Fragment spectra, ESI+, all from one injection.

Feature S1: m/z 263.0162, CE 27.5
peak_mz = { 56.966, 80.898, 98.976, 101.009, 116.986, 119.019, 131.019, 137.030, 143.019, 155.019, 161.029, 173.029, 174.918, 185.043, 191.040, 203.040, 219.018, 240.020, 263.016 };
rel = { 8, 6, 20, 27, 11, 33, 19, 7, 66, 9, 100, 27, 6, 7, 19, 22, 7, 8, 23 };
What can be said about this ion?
Unassigned.

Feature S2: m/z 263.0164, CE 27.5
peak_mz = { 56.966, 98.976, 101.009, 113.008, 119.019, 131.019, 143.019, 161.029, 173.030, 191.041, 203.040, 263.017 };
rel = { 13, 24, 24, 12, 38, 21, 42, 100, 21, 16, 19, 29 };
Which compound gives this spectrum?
Unknown.

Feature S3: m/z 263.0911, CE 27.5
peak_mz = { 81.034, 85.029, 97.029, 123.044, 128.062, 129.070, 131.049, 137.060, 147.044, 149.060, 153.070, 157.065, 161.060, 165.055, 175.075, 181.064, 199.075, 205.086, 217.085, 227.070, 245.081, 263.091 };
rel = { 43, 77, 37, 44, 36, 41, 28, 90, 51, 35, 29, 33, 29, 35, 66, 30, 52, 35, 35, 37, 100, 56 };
ann = ["C5H5O+", "C4H5O2+", "C5H5O2+", "C7H7O2+", "C10H8+•", "C10H9+", "C9H7O+", "C8H9O2+", "C9H7O2+", "C9H9O2+", "C12H9+", "C11H9O+", "C10H9O2+", "C9H9O3+ (C5H6O2 lost)", "C11H11O2+ (C3H4O3 lost)", "C13H9O+ (CH6O4 lost)", "C13H11O2+ (CH2O2 + H2O lost)", "C12H13O3+ (C2H2O2 lost)", "C13H13O3+ (CH2O2 lost)", "C14H11O3+ (2 H2O lost)", "C14H13O4+ (H2O lost)", "precursor"]
Best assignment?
The ion is C14H15O5+.

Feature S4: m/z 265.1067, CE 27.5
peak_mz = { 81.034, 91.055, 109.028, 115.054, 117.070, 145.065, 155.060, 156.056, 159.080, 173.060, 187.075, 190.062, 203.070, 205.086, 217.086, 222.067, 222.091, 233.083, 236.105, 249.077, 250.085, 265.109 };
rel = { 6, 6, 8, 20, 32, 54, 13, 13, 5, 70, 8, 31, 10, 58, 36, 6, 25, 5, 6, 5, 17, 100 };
ann = ["C5H5O+", "C7H7+", "C6H5O2+", "C9H7+", "C9H9+", "C10H9O+", "", "C11H8O+•", "C11H11O+", "C11H9O2+ (C3H8O3 lost)", "C12H11O2+ (C2H6O3 lost)", "C11H10O3+•", "C12H11O3+ (C2H6O2 lost)", "C12H13O3+ (C2H4O2 lost)", "C13H13O3+ (CH4O2 lost)", "", "", "", "", "", "", "precursor"]
What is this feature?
The ion is C14H17O5+.

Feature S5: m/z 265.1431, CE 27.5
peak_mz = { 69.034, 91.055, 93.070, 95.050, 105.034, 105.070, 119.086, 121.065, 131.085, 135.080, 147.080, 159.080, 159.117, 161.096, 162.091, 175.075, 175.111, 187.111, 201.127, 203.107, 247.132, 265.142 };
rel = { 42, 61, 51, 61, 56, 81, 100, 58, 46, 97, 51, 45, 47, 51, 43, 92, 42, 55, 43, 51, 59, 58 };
ann = ["C4H5O+", "C7H7+", "C7H9+", "C6H7O+", "C7H5O+", "C8H9+", "C9H11+", "C8H9O+", "C10H11+", "C9H11O+", "C10H11O+", "C11H11O+", "C12H15+", "C11H13O+", "", "C11H11O2+ (C4H10O2 lost)", "C12H15O+ (C3H6O3 lost)", "C13H15O+ (C2H6O3 lost)", "C14H17O+ (CH2O2 + H2O lost)", "C13H15O2+ (C2H6O2 lost)", "", "precursor"]
Best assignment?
The ion is C15H21O4+.

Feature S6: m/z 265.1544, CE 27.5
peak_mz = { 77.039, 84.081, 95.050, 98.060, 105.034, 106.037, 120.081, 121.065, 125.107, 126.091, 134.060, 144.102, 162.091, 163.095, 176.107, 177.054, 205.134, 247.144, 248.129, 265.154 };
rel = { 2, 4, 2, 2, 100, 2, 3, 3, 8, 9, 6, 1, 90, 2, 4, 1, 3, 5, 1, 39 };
ann = ["", "", "", "", "C7H5O+", "", "", "", "C7H13N2+", "C7H12NO+", "C8H8NO+", "", "C10H12NO+", "", "C11H14NO+ (C3H7NO2 lost)", "", "", "C14H19N2O2+ (H2O lost)", "", "precursor"]
Best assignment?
The ion is C14H21N2O3+. Likely class: Benzene and substituted derivatives.

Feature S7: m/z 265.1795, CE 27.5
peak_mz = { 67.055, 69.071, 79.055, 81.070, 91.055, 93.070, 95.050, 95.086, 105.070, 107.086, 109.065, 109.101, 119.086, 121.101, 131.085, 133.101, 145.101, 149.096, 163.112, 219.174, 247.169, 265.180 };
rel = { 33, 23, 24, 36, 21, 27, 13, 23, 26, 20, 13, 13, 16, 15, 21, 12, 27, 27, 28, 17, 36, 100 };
ann = ["C5H7+", "C5H9+", "C6H7+", "C6H9+", "C7H7+", "C7H9+", "C6H7O+", "C7H11+", "C8H9+", "C8H11+", "C7H9O+", "C8H13+", "C9H11+", "C9H13+", "C10H11+", "C10H13+", "C11H13+", "C10H13O+", "C11H15O+", "C15H23O+ (CH2O2 lost)", "C16H23O2+ (H2O lost)", "precursor"]
What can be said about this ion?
The ion is C16H25O3+.
Ranked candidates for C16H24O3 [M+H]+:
  dinor-OPDA, CCC=CCC1C(=O)C=CC1CCCCCC(=O)O, p=0.13
  other, p=0.87

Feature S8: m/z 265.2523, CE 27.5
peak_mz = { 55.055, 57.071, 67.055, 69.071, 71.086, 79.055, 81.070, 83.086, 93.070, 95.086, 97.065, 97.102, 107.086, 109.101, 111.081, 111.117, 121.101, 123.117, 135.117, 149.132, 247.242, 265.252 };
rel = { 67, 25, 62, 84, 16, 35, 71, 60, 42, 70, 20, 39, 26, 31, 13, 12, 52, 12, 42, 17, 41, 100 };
ann = ["C4H7+", "C4H9+", "C5H7+", "C5H9+", "C5H11+", "C6H7+", "C6H9+", "C6H11+", "C7H9+", "C7H11+", "C6H9O+", "C7H13+", "C8H11+", "C8H13+", "C7H11O+", "C8H15+", "C9H13+", "C9H15+", "C10H15+", "C11H17+", "C18H31+ (H2O lost)", "precursor"]
Annotation?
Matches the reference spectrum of FA 18:1: C18H34O2, ion [M+H-H2O]+. (fatty acid).

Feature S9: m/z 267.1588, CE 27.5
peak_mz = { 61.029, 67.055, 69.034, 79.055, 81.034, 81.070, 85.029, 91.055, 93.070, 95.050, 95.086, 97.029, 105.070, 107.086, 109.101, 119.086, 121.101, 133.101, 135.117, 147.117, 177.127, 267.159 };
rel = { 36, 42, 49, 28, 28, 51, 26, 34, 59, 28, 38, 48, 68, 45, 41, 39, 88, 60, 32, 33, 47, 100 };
ann = ["C2H5O2+", "C5H7+", "C4H5O+", "C6H7+", "C5H5O+", "C6H9+", "C4H5O2+", "C7H7+", "C7H9+", "C6H7O+", "C7H11+", "C5H5O2+", "C8H9+", "C8H11+", "C8H13+", "C9H11+", "C9H13+", "C10H13+", "C10H15+", "C11H15+", "C12H17O+ (C3H6O3 lost)", "precursor"]
Identity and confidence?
The ion is C15H23O4+.

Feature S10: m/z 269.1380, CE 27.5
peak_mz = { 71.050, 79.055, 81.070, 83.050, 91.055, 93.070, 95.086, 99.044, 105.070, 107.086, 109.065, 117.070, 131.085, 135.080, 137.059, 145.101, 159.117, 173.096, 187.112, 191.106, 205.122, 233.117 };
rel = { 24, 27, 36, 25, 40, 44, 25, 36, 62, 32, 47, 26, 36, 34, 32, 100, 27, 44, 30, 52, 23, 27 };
ann = ["C4H7O+", "C6H7+", "C6H9+", "C5H7O+", "C7H7+", "C7H9+", "C7H11+", "C5H7O2+", "C8H9+", "C8H11+", "C7H9O+", "C9H9+", "C10H11+", "C9H11O+", "C8H9O2+", "C11H13+", "", "C12H13O+ (C2H8O4 lost)", "C13H15O+ (CH6O4 lost)", "C12H15O2+ (C2H6O3 lost)", "C13H17O2+ (CH2O2 + H2O lost)", "C14H17O3+ (2 H2O lost)"]
What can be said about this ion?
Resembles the [M+H-H2O]+ spectrum of Dihydroartemisinin (CC1CCC2C(C)C(O)OC3OC4(C)CCC1C32OO4, m/z 267.1591); the precursor differs by +O -CH2. Ion formula C14H21O5+. The formula is firmer than the structure.

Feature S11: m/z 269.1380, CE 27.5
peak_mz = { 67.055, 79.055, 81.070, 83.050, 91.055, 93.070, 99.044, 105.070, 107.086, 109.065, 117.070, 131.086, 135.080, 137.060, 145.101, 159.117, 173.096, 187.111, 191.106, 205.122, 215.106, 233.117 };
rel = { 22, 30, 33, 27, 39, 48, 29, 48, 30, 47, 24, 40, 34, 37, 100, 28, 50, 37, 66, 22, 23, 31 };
ann = ["C5H7+", "C6H7+", "C6H9+", "C5H7O+", "C7H7+", "C7H9+", "C5H7O2+", "C8H9+", "C8H11+", "C7H9O+", "C9H9+", "C10H11+", "C9H11O+", "C8H9O2+", "C11H13+", "", "C12H13O+ (C2H8O4 lost)", "C13H15O+ (CH6O4 lost)", "C12H15O2+ (C2H6O3 lost)", "C13H17O2+ (CH2O2 + H2O lost)", "C14H15O2+ (3 H2O lost)", "C14H17O3+ (2 H2O lost)"]
Annotation?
Level 3: related to the [M+H-H2O]+ ion of Dihydroartemisinin, CC1CCC2C(C)C(O)OC3OC4(C)CCC1C32OO4, with +O -CH2 (+1.9793 Da). Ion formula C14H21O5+. Treat the relationship as a lead only.

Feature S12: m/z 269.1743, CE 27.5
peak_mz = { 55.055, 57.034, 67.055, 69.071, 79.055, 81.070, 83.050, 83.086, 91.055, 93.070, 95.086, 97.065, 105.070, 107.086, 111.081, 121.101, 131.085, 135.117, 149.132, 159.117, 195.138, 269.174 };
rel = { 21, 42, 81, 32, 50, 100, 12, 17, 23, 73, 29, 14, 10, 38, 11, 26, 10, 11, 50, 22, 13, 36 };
ann = ["C4H7+", "C3H5O+", "C5H7+", "C5H9+", "C6H7+", "C6H9+", "C5H7O+", "C6H11+", "C7H7+", "C7H9+", "C7H11+", "C6H9O+", "C8H9+", "C8H11+", "C7H11O+", "C9H13+", "C10H11+", "C10H15+", "C11H17+", "C12H15+", "C12H19O2+ (C3H6O2 lost)", "precursor"]
Identity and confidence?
The ion is C15H25O4+.

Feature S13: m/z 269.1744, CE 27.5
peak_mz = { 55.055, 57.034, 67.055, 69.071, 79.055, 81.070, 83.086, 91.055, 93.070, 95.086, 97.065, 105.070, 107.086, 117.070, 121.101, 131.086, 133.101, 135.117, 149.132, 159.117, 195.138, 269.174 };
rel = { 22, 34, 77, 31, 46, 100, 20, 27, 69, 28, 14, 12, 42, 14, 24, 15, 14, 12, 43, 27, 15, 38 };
ann = ["C4H7+", "C3H5O+", "C5H7+", "C5H9+", "C6H7+", "C6H9+", "C6H11+", "C7H7+", "C7H9+", "C7H11+", "C6H9O+", "C8H9+", "C8H11+", "C9H9+", "C9H13+", "C10H11+", "C10H13+", "C10H15+", "C11H17+", "C12H15+", "C12H19O2+ (C3H6O2 lost)", "precursor"]
Which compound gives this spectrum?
The ion is C15H25O4+.

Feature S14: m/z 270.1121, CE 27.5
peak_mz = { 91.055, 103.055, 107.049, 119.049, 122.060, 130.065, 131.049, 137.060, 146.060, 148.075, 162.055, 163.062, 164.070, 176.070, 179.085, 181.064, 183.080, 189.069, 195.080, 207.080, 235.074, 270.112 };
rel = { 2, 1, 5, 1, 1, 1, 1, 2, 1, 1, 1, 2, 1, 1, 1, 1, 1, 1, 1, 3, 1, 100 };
ann = ["C7H7+", "C8H7+", "C7H7O+", "C8H7O+", "C7H8NO+", "C9H8N+", "C9H7O+", "C8H9O2+", "C9H8NO+", "C9H10NO+", "C9H8NO2+", "C9H9NO2+•", "C9H10NO2+", "C10H10NO2+ (C6H6O lost)", "", "", "C13H11O+ (C3H5NO2 lost)", "C15H9+ (CH7NO3 lost)", "C14H11O+ (C2H5NO2 lost)", "C15H11O+ (CH5NO2 lost)", "", "precursor"]
Which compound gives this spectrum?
C16H16NO3+; most likely C16H15NO3 as [M+H]+. No structure assigned.
Ranked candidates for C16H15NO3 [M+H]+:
  1,2-Disehydronorcoclaurine, Oc1ccc(CC2=NCCc3cc(O)c(O)cc32)cc1, p=0.17
  other, p=0.83

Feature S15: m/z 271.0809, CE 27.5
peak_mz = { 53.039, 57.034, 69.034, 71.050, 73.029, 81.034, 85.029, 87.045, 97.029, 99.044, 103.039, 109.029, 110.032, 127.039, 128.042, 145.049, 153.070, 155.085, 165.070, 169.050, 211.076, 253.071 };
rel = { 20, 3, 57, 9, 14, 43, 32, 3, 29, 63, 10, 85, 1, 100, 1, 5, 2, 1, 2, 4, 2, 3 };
ann = ["", "C3H5O+", "C4H5O+", "", "", "C5H5O+", "C4H5O2+", "", "C5H5O2+", "C5H7O2+", "", "C6H5O2+", "", "C6H7O3+", "", "C6H9O4+", "", "", "", "", "", "C12H13O6+ (H2O lost)"]
What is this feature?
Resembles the [M+H]+ spectrum of 4,6-O-Benzylidene-D-glucopyranose (OC1OC2COC(c3ccccc3)OC2C(O)C1O, m/z 269.1020); the precursor differs by +O -CH2. So [M+H]+ of C12H14O7. Treat the relationship as a lead only. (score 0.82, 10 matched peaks).

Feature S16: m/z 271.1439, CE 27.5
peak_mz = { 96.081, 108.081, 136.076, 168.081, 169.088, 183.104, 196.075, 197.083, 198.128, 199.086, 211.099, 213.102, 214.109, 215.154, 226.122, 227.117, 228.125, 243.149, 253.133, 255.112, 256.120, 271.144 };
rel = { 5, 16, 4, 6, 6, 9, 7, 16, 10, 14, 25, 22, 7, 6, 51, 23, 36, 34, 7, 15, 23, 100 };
ann = ["C6H10N+", "C7H10N+", "C8H10NO+", "C12H10N+", "C12H11N+•", "C13H13N+•", "C13H10NO+ (C3H9NO lost)", "C13H11NO+•", "C14H16N+ (C2H3NO2 lost)", "C12H11N2O+ (C4H8O lost)", "C14H13NO+•", "C13H13N2O+ (C3H6O lost)", "", "C14H19N2+ (C2O2 lost)", "C15H16NO+ (CH3NO lost)", "C14H15N2O+ (C2H4O lost)", "C14H16N2O+•", "C15H19N2O+ (CO lost)", "C16H17N2O+ (H2O lost)", "C15H15N2O2+ (CH4 lost)", "C15H16N2O2+•", "precursor"]
Annotation?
C16H19N2O2+; most likely C16H18N2O2 as [M+H]+. No structure assigned.

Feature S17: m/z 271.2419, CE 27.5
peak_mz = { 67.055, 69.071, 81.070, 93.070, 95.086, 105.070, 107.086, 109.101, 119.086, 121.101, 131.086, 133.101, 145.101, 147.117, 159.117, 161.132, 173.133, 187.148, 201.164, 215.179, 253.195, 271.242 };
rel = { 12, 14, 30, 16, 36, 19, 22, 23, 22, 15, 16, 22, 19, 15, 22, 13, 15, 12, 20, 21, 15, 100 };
ann = ["C5H7+", "C5H9+", "C6H9+", "C7H9+", "C7H11+", "C8H9+", "C8H11+", "C8H13+", "C9H11+", "C9H13+", "C10H11+", "C10H13+", "C11H13+", "C11H15+", "C12H15+", "C12H17+", "C13H17+ (C7H14 lost)", "C14H19+ (C6H12 lost)", "C15H21+ (C5H10 lost)", "C16H23+ (C4H8 lost)", "", "precursor"]
Best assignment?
The ion is C20H31+.

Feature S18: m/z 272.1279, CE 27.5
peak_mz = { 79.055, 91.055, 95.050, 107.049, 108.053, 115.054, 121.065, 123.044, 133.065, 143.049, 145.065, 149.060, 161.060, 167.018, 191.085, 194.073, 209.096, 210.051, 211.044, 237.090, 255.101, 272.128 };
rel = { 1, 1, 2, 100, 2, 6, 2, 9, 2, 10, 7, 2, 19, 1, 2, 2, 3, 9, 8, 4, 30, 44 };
ann = ["C6H7+", "C7H7+ benzyl/tropylium", "C6H7O+ (*c1ccc(O)cc1)", "C7H7O+ hydroxybenzyl", "", "C9H7+", "C8H9O+", "C7H7O2+", "C9H9O+", "C10H7O+", "C10H9O+", "C9H9O2+", "C10H9O2+", "", "C15H11+ (CH7NO3 lost)", "", "C15H13O+ (CH5NO2 lost)", "", "", "C16H13O2+ (H2O + NH3 lost)", "C16H15O3+ (NH3 lost)", "precursor"]
Annotation?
Higenamine, C16H17NO3, [M+H]+, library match (level 2). SMILES C1CNC(Cc2ccc(O)cc2)c2cc(O)c(O)cc21 Stereochemistry is not determined. (Organoheterocyclic compounds / Isoquinolines and derivatives). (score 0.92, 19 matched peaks).

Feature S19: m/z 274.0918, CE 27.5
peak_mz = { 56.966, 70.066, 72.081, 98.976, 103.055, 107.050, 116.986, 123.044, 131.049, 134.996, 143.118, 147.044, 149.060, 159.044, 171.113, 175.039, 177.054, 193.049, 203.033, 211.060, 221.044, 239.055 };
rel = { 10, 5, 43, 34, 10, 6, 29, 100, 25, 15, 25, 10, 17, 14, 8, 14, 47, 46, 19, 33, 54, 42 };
ann = ["", "", "", "", "C8H7+", "C7H7O+", "", "C7H7O2+", "C9H7O+", "", "", "C9H7O2+", "C9H9O2+", "C10H7O2+", "", "C10H7O3+ (CH9NO4 lost)", "C10H9O3+ (CH7NO4 lost)", "C10H9O4+ (CH7NO3 lost)", "C11H7O4+ (H9NO3 lost)", "C10H11O5+ (CH5NO2 lost)", "C11H9O5+ (2 H2O + NH3 lost)", "C11H11O6+ (H2O + NH3 lost)"]
Best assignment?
The ion is C11H16NO7+.

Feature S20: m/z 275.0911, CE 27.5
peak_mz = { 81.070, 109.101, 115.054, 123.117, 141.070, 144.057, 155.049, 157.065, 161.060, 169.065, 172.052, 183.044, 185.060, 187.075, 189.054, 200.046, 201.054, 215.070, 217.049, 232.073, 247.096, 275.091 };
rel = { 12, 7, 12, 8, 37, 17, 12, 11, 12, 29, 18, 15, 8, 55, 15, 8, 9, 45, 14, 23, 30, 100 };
ann = ["C6H9+", "", "C9H7+", "", "C11H9+", "C10H8O+•", "C11H7O+", "C11H9O+", "C10H9O2+", "C12H9O+", "C11H8O2+•", "C12H7O2+ (C3H8O3 lost)", "C12H9O2+ (C3H6O3 lost)", "C12H11O2+ (C3H4O3 lost)", "C11H9O3+ (C4H6O2 lost)", "C12H8O3+•", "C12H9O3+ (C3H6O2 lost)", "C13H11O3+ (C2H4O2 lost)", "C12H9O4+ (C3H6O lost)", "C13H12O4+•", "C14H15O4+ (CO lost)", "precursor"]
Annotation?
C15H15O5+; most likely C15H14O5 as [M+H]+. No structure assigned.
Ranked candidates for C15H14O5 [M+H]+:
  COc1cc(-c2cc(C=O)cc(OC)c2O)ccc1O, p=0.19
  COc1cc(-c2cc(C=O)c(O)c(OC)c2)ccc1O, p=0.13
  3-(2,4-dihydroxy-3,5-dimethoxyphenyl)benzaldehyde, COc1cc(-c2cccc(C=O)c2)c(O)c(OC)c1O, p=0.05
  4-(3,6-dihydroxy-2,4-dimethoxyphenyl)benzaldehyde, COc1cc(O)c(-c2ccc(C=O)cc2)c(OC)c1O, p=0.04
  other, p=0.59

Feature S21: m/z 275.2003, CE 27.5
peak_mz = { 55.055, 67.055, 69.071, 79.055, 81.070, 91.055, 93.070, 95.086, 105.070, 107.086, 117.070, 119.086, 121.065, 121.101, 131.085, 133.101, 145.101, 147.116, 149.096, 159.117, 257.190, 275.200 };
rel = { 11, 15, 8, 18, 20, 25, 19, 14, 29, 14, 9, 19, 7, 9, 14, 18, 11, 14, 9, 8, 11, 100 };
ann = ["C4H7+", "C5H7+", "C5H9+", "C6H7+", "C6H9+", "C7H7+", "C7H9+", "C7H11+", "C8H9+", "C8H11+", "C9H9+", "C9H11+", "C8H9O+", "C9H13+", "C10H11+", "C10H13+", "C11H13+", "C11H15+", "C10H13O+", "C12H15+", "C18H25O+ (H2O lost)", "precursor"]
What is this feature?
The ion is C18H27O2+. Likely class: Fatty Acyls.

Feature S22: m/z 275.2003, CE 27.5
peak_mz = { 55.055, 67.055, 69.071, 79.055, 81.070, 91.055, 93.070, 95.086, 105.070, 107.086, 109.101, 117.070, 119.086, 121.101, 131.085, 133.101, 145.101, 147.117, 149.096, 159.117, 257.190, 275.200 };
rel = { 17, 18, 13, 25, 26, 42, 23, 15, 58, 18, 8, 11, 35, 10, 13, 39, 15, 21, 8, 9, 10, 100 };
ann = ["C4H7+", "C5H7+", "C5H9+", "C6H7+", "C6H9+", "C7H7+", "C7H9+", "C7H11+", "C8H9+", "C8H11+", "C8H13+", "C9H9+", "C9H11+", "C9H13+", "C10H11+", "C10H13+", "C11H13+", "C11H15+", "C10H13O+", "C12H15+", "C18H25O+ (H2O lost)", "precursor"]
What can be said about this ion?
The ion is C18H27O2+. Likely class: Fatty Acyls.

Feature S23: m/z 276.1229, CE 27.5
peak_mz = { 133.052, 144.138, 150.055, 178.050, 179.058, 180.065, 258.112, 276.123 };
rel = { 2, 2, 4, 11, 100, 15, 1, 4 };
ann = ["", "", "", "C9H8NO3+ (C6H10O lost)", "C9H9NO3+•", "C9H10NO3+ (C6H8O lost)", "", "precursor"]
Identity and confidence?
C15H18NO4+; most likely C15H17NO4 as [M+H]+. No structure assigned.

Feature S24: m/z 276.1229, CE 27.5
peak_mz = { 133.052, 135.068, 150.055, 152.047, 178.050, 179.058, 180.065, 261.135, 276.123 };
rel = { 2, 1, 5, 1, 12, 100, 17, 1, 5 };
ann = ["", "", "C8H8NO2+", "", "C9H8NO3+ (C6H10O lost)", "C9H9NO3+•", "C9H10NO3+ (C6H8O lost)", "", "precursor"]
What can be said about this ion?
C15H18NO4+; most likely C15H17NO4 as [M+H]+. No structure assigned.

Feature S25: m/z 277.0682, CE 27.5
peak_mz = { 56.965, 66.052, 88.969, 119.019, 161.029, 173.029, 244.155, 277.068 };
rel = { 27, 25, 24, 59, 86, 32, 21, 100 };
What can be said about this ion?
Unknown.

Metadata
Source given for the study: Aconitum carmichaelii
MS platform: Q Exactive
Dataset: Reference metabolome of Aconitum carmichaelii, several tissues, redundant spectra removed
